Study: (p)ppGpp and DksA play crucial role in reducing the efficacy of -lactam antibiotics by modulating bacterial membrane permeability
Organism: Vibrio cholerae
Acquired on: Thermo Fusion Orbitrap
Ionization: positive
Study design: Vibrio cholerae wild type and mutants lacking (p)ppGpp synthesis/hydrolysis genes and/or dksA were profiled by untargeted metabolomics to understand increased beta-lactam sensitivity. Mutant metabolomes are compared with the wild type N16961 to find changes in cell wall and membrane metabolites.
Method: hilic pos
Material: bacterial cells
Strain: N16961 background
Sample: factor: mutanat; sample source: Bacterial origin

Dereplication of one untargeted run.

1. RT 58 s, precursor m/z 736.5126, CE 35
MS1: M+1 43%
strong (>30%): 547.475 [C35H63O4+]
medium (5-30%): 67.055 [C5H7+] 69.070 [C5H9+] 81.070 [C6H9+] 83.086 [C6H11+] 95.086 [C7H11+] 97.102 [C7H13+] 121.102 [C9H13+] 135.118 [C10H15+]
weak (<5%): 93.070 [C7H9+] 107.086 109.102 237.222 [C16H29O+] 311.260 [C19H35O3+]
Annotation: Lipid: PG 32:2 (C38H71O10P, [M+NH4]+).

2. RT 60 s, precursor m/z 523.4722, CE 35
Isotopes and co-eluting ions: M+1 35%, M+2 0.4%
strong (>30%): 523.474 [precursor]
medium (5-30%): 57.070 [C4H9+] 67.055 [C5H7+] 69.070 [C5H9+] 71.086 [C5H11+] 81.070 [C6H9+] 83.086 [C6H11+] 85.102 [C6H13+] 95.086 [C7H11+] 109.102 [C8H13+]
weak (<5%): 55.055 [C4H7+] 97.102 [C7H13+] 111.117 [C8H15+] 123.117 [C9H15+] 137.133 [C10H17+] 211.207 [C14H27O+] 239.238 [C16H31O+]
Annotation: Composition C33H63O4+; not identified further. Class: Glycerolipids.

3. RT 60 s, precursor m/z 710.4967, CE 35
strong (>30%): 521.459 [C33H61O4+]
medium (5-30%): 69.070 [C5H9+] 71.086 [C5H11+] 81.070 [C6H9+] 83.086 [C6H11+] 95.086 [C7H11+] 109.102 [C8H13+]
weak (<5%): 67.055 [C5H7+] 85.102 97.102 121.102 135.117
Annotation: Ion C36H73NO10P+, likely [M+NH4]+ of C36H69O10P; structure open. Class: Glycerophospholipids.

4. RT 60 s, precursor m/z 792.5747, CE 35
strong (>30%): 603.537 [C39H71O4+]
medium (5-30%): 69.070 [C5H9+] 81.070 [C6H9+] 83.086 [C6H11+] 95.086 [C7H11+] 97.102 [C7H13+] 109.102 [C8H13+] 121.102 [C9H13+] 339.291 [C21H39O3+] 575.506 [C37H67O4+]
weak (<5%): 55.055 93.070 107.086 135.117 [C10H15+] 197.082 265.254 [C18H33O+]
Annotation: Ion C42H83NO10P+, likely [M+NH4]+ of C42H79O10P; structure open. Class: Glycerophospholipids.

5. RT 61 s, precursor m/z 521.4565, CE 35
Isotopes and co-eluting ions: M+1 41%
strong (>30%): 521.459 [precursor]
medium (5-30%): 57.070 [C4H9+] 67.055 [C5H7+] 69.070 [C5H9+] 71.086 [C5H11+] 81.070 [C6H9+] 83.086 [C6H11+] 85.102 [C6H13+] 95.086 [C7H11+] 97.102 [C7H13+] 109.102 [C8H13+] 121.102 [C9H13+] 135.118 [C10H15+]
weak (<5%): 55.055 [C4H7+] 69.034 79.054 [C6H7+] 85.065 93.070 [C7H9+] 97.065 [C6H9O+] 99.081 [C6H11O+] 107.086 [C8H11+] 111.081 111.117 [C8H15+] 113.096 123.117 [C9H15+] 137.133 [C10H17+] 149.133 [C11H17+] 151.148 [C11H19+] 163.149 191.179 209.191 [C14H25O+] 211.206 [C14H27O+] 219.212 [C16H27+] 237.222 [C16H29O+] 239.237 313.274
Annotation: Composition C33H61O4+; not identified further. Class: Glycerolipids.

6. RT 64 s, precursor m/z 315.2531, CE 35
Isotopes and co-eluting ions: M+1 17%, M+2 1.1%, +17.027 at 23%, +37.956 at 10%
strong (>30%): 69.070 [C5H9+] 121.102 [C9H13+] 139.112 [C9H15O+] 203.129 [C10H19O4+]
medium (5-30%): 55.054 [C4H7+] 57.070 [C4H9+ from *CCCC] 67.055 [C5H7+] 79.055 [C6H7+] 81.070 [C6H9+] 83.049 [C5H7O+] 93.070 [C7H9+] 95.086 [C7H11+] 97.065 [C6H9O+] 97.102 [C7H13+] 107.086 [C8H11+] 111.117 [C8H15+] 131.086 [C10H11+] 149.097 [C10H13O+] 157.123 [C9H17O2+ from *CCCCC(=O)OCCCC] 185.118 [C10H17O3+] 259.192 [C14H27O4+ from *OC(=O)CCCCCCCCC(=O)OCCCC]
weak (<5%): 167.107 [C10H15O2+]
Annotation: Dibutyl sebacate, C18H34O4, [M+H]+, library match (level 2). SMILES C(C)CCOC(=O)CCCCCCCCC(=O)OCCCC

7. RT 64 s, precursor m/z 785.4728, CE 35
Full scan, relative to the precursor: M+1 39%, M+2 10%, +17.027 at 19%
strong (>30%): 376.261 [C23H36O4+•] 377.265
medium (5-30%): 210.978 [C3H9KO6P+] 302.187 308.198 392.256 393.259 [C30H33+] 410.222 785.476 [precursor]
weak (<5%): 293.187 374.246 393.288
Annotation: Ion formula probably C40H75KO10P+.

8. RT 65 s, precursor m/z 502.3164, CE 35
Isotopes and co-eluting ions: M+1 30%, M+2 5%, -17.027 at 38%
strong (>30%): 133.102 [C10H13+]
medium (5-30%): 85.065 [C5H9O+] 91.055 [C7H7+] 111.081 127.076 147.081 [C10H11O+] 149.097 [C10H13O+] 153.092 [C9H13O2+] 171.102 [C9H15O3+] 189.113 [C9H17O4+]
weak (<5%): 69.034 69.070 79.055 [C6H7+] 81.070 105.070 [C8H9+] 109.065 [C7H9O+] 337.203 485.292 [C29H41O6+ (NH3 lost)]
Annotation: Level 3: C29H40O6 | [M+NH4]+ | C1(C(O)CO)OC(c2ccc(CCC)cc2)OC2C(CCC)OC(c3ccc(CCC)cc3)OC12 or isomer

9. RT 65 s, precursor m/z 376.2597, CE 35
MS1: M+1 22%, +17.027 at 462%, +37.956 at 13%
strong (>30%): 376.262 [precursor]
medium (5-30%): 209.130 [C11H17N2O2+] 275.177 [C16H23N2O2+] 292.204 [C16H26N3O2+ (C5H8O lost)] 293.188 [C16H25N2O3+ (C5H9N lost)] 302.188 [C17H24N3O2+ (C4H10O lost)]
weak (<5%): 57.070 [C4H9+] 125.072 [C6H9N2O+] 126.056 [C6H8NO2+] 191.119 [C11H15N2O+] 208.146 [C11H18N3O+] 210.114 [C11H16NO3+] 218.130 [C12H16N3O+] 219.114 [C12H15N2O2+] 260.153 358.251 [C21H32N3O2+ (H2O lost)]
Annotation: Composition C21H34N3O3+; not identified further.

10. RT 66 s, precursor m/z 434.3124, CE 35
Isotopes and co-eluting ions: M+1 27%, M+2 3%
strong (>30%): 59.061 [C2H7N2+]
medium (5-30%): 434.315 [precursor]
weak (<5%): 119.086
Annotation: Composition C23H40N5O3+; not identified further. This ion alone may not settle the call.

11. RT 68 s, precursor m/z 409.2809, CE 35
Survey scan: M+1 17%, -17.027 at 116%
strong (>30%): 57.070 [C4H9+] 308.198 [C16H26N3O3+] 374.246 [C21H32N3O3+ (H2O + NH3 lost)] 392.256 [C21H34N3O4+ (NH3 lost)]
medium (5-30%): 89.060 207.114 [C11H15N2O2+] 224.140 [C11H18N3O2+] 292.203 [C16H26N3O2+] 392.346
weak (<5%): 71.086 [C5H11+] 133.087 195.123
Annotation: Ion formula probably C21H37N4O4+.

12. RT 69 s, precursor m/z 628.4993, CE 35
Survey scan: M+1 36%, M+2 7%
strong (>30%): 89.060 [C4H9O2+] 133.087 [C6H13O3+] 611.476 [C32H67O10+ (NH3 lost)]
medium (5-30%): 57.070 [C4H9+] 71.086 [C5H11+] 73.065 [C4H9O+] 85.102 [C6H13+] 87.045 [C4H7O2+] 117.092 [C6H13O2+] 177.113 [C8H17O4+] 221.139 [C10H21O5+] 285.280 [C18H37O2+] 329.306 [C20H41O3+] 415.256 [C18H39O10+] 628.502 [precursor]
weak (<5%): 69.070 [C5H9+] 83.086 [C6H11+] 97.102 [C7H13+]
Annotation: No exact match. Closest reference: Polidocanol, CCCCCCCCCCCCOCCOCCOCCOCCOCCOCCOCCOCCOCCO ([M+NH4]+ 600.4681), shifted by +28.0313 (+C2H4). 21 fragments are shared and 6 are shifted. Ion C32H70NO10+, neutral C32H66O10. Suggests C2H4 more (chain two carbons longer, or two methyls). The scaffold is a hypothesis.
